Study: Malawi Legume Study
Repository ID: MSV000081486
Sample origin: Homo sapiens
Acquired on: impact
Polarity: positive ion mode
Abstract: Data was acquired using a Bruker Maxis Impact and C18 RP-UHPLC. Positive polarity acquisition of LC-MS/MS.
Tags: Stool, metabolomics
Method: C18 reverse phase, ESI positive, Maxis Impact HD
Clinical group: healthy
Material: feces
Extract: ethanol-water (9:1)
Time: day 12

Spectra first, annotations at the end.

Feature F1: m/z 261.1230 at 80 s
188.0716 100 C11H10NO2+
146.0626 41
132.0850 23
261.1269 22
189.0787 20
118.0698 13
172.0978 8 C8H14NO3+
244.0805 8
91.0560 6
215.1223 6
245.0927 6 C13H13N2O3+
244.1218 5
119.0710 5
150.0618 5
Feature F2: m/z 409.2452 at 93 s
409.2464 100 C20H33N4O5+ (precursor)
312.1938 29
215.1420 24
195.1141 13 C10H15N2O2+
126.0588 10
313.1930 6 C19H25N2O2+
98.0639 3
282.0321 3
167.1183 3 C9H15N2O+
357.2342 3
216.1411 2
335.3377 2
206.2044 2
367.2019 2
Feature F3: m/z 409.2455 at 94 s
409.2450 100 C20H33N4O5+ (precursor)
215.1411 29
312.1908 28 C15H26N3O4+
126.0595 14
195.1176 9 C15H15+
167.1216 5
98.0617 3
216.1497 3 C13H18N3+
151.1257 3
162.0597 2
313.2001 2
314.1986 1
333.2416 1
339.2208 1
Feature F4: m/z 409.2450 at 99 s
409.2454 100 C20H33N4O5+ (precursor)
215.1410 55
312.1939 37
126.0586 12
195.1170 11 C15H15+
98.0654 7
313.1981 6
216.1491 4 C13H18N3+
357.2339 4
167.1221 4
196.1159 3
103.9604 2
310.1755 2
339.2230 2
Feature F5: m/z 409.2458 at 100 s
409.2448 100 C20H33N4O5+ (precursor)
312.1941 35
215.1410 22
126.0588 9
195.1135 8 C10H15N2O2+
98.0642 6
313.1944 5
167.1237 5
216.1443 4
357.2260 2
196.1216 1
267.2233 1
339.2198 1
280.1361 1
Feature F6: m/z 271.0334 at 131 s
156.0143 100
271.0328 53 C9H11N4O2S2+ (precursor)
108.0485 19
92.0547 14
157.0179 7
158.0096 5 C6H8NS2+
116.0312 5
93.0583 1
Feature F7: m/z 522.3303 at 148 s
522.3289 100 C26H44N5O6+ (precursor)
312.1927 69 C15H26N3O4+
215.1424 32 C15H19O+
409.2452 28 C20H33N4O5+
211.1482 16 C16H19+
183.1504 15 C10H19N2O+
86.1015 11
313.1933 11
213.1255 10
126.0580 7
216.1454 7
184.1576 6
314.1984 5
410.2499 4
Feature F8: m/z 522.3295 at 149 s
522.3295 100 C26H44N5O6+ (precursor)
312.1918 54 C15H26N3O4+
215.1419 29
409.2459 27
211.1467 12 C16H19+
183.1495 12 C10H19N2O+
313.1965 8
126.0564 8
308.1974 8 C16H26N3O3+
410.2435 7 C24H32N3O3+
213.1263 7
195.1166 4 C15H15+
167.1213 4
86.1004 4
Feature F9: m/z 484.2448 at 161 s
484.2457 100 C26H34N3O6+ (precursor)
177.0577 65
322.2098 30
163.0448 28
234.1155 27
145.0338 21
233.1307 9 C18H17+
220.1018 7
323.2190 7
251.1434 7 C18H19O+
110.0767 7
265.1041 7
413.1770 7
465.8957 7
Feature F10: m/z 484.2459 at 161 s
484.2447 100 C26H34N3O6+ (precursor)
177.0572 74
322.2113 28 C17H28N3O3+
234.1185 27
163.0437 20
251.1380 10 C13H19N2O3+
482.2930 10
304.2122 9
110.0738 8
323.2266 8
145.0290 8 C9H5O2+
178.0626 8
84.9706 7
220.0976 7 C12H14NO3+
Feature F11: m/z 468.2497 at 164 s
468.2518 100 C26H34N3O5+ (precursor)
292.2018 39 C16H26N3O2+
204.1065 37
177.0575 32
147.0478 27
322.2151 21
145.0326 16
178.0620 14
275.1763 11 C16H23N2O2+
117.0393 10
293.2132 6
305.1929 6
205.1101 6
149.0619 6
Feature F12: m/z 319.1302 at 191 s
302.1042 100 C16H16NO5+
256.0977 55 C15H14NO3+
319.1282 34 C16H19N2O5+ (precursor)
284.0931 27 C16H14NO4+
214.0882 25
303.1026 24
166.0542 18
188.0724 17
228.1060 15
257.0996 11
274.1057 9 C15H16NO4+
200.1082 9 C13H14NO+
285.0999 8
299.1382 8

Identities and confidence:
F1 (261.1230): C14H17N2O3+; most likely C14H16N2O3 as [M+H]+. No structure assigned. Likely class: Indoles and derivatives.
Ranked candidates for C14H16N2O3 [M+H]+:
  3-(1H-indol-3-yl)-2-(2-oxopropylamino)propanoic acid, CC(=O)CNC(Cc1c[nH]c2ccccc12)C(=O)O (38%)
  not listed (62%)
F2 (409.2452): C20H33N4O5+; most likely C20H32N4O5 as [M+H]+. No structure assigned. Likely class: Polypeptides.
Ranked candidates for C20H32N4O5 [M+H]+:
  CC(C)C(NC(=O)C1CCCN1C(=O)C1CCCN1C(=O)C1CCCN1)C(=O)O (in silico) (23%)
  not listed (77%)
F3 (409.2455): C20H33N4O5+; most likely C20H32N4O5 as [M+H]+. No structure assigned. Likely class: Polypeptides.
Ranked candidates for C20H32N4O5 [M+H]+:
  CC(C)C(NC(=O)C1CCCN1C(=O)C1CCCN1C(=O)C1CCCN1)C(=O)O (in silico) (23%)
  not listed (77%)
F4 (409.2450): C20H33N4O5+; most likely C20H32N4O5 as [M+H]+. No structure assigned. Likely class: Polypeptides.
Ranked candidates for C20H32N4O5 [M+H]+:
  CC(C)C(NC(=O)C1CCCN1C(=O)C1CCCN1C(=O)C1CCCN1)C(=O)O (in silico) (23%)
  not listed (77%)
F5 (409.2458): C20H33N4O5+; most likely C20H32N4O5 as [M+H]+. No structure assigned. Likely class: Polypeptides.
Ranked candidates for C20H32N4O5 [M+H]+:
  CC(C)C(NC(=O)C1CCCN1C(=O)C1CCCN1C(=O)C1CCCN1)C(=O)O (in silico) (23%)
  not listed (77%)
F6 (271.0334): [M+H]+, C9H10N4O2S2, s1c(C)nnc1NS(=O)(=O)c1ccc(N)cc1, sulfamethizole [level 2]. (Benzenoids / Benzene and substituted derivatives)
F7 (522.3303): C26H44N5O6+; most likely C26H43N5O6 as [M+H]+. No structure assigned. Likely class: Polypeptides.
Ranked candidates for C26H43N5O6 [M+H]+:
  CCC(C)C(N)C(=O)N1CCCC1C(=O)N1CCCC1C(=O)N1CCCC1C(=O)NC(C(=O)O)C(C)C (in silico) (8%)
  CC(C)CC(N)C(=O)N1CCCC1C(=O)N1CCCC1C(=O)N1CCCC1C(=O)NC(C(=O)O)C(C)C (in silico) (8%)
  not listed (84%)
F8 (522.3295): C26H44N5O6+; most likely C26H43N5O6 as [M+H]+. No structure assigned. Likely class: Polypeptides.
Ranked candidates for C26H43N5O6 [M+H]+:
  CCC(C)C(N)C(=O)N1CCCC1C(=O)N1CCCC1C(=O)N1CCCC1C(=O)NC(C(=O)O)C(C)C (in silico) (8%)
  CC(C)CC(N)C(=O)N1CCCC1C(=O)N1CCCC1C(=O)N1CCCC1C(=O)NC(C(=O)O)C(C)C (in silico) (8%)
  not listed (84%)
F9 (484.2448): C26H34N3O6+; most likely C26H33N3O6 as [M+H]+. No structure assigned.
Ranked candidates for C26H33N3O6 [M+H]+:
  Caffeoyl,feruloyl-spermidine, COc1cc(C=CC(=O)NCCCCNCCCNC(=O)C=Cc2ccc(O)c(O)c2)ccc1O (25%)
  COc1cc(C=CC(=O)NCCCNCCCCNC(=O)C=Cc2ccc(O)c(O)c2)ccc1O (in silico) (9%)
  not listed (66%)
F10 (484.2459): C26H34N3O6+; most likely C26H33N3O6 as [M+H]+. No structure assigned.
Ranked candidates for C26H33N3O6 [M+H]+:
  Caffeoyl,feruloyl-spermidine, COc1cc(C=CC(=O)NCCCCNCCCNC(=O)C=Cc2ccc(O)c(O)c2)ccc1O (15%)
  COc1cc(C=CC(=O)NCCCNCCCCNC(=O)C=Cc2ccc(O)c(O)c2)ccc1O (in silico) (3%)
  CN(CCCNCCCCNC(=O)C=Cc1ccc(O)c(O)c1)C(=O)C=Cc1ccc(O)c(O)c1 (3%)
  not listed (79%)
F11 (468.2497): C26H34N3O5+; most likely C26H33N3O5 as [M+H]+. No structure assigned.
Ranked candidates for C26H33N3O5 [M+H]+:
  COc1cc(C=CC(=O)NCCCCNCCCNC(=O)C=Cc2ccc(O)cc2)ccc1O (19%)
  COc1cc(C=CC(=O)NCCCCNCCCNC(=O)C=Cc2cccc(O)c2)ccc1O (in silico) (5%)
  COc1cc(C=CC(=O)N(CCCCN)CCCNC(=O)C=Cc2ccc(O)cc2)ccc1O (4%)
  COc1cc(C=CC(=O)NCCCNCCCCNC(=O)C=Cc2ccc(O)cc2)ccc1O (4%)
  not listed (68%)
F12 (319.1302): The ion is C16H19N2O5+.
